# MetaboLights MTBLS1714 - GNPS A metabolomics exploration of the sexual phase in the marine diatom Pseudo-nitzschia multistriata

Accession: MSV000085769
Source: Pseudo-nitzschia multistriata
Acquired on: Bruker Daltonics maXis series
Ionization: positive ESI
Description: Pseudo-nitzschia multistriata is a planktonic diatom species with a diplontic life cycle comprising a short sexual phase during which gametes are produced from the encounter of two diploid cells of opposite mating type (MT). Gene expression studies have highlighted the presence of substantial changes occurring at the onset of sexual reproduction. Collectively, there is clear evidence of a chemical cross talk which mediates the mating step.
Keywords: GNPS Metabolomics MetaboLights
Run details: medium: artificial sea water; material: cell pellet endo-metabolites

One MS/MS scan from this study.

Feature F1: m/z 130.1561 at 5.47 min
strong (>30%): 130.1591 [precursor]
medium (5-30%): 74.0963 [C4H12N+]
weak (<5%): 84.9596 86.0968 [C5H12N+]

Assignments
F1 (130.1561): The ion is C8H20N+.
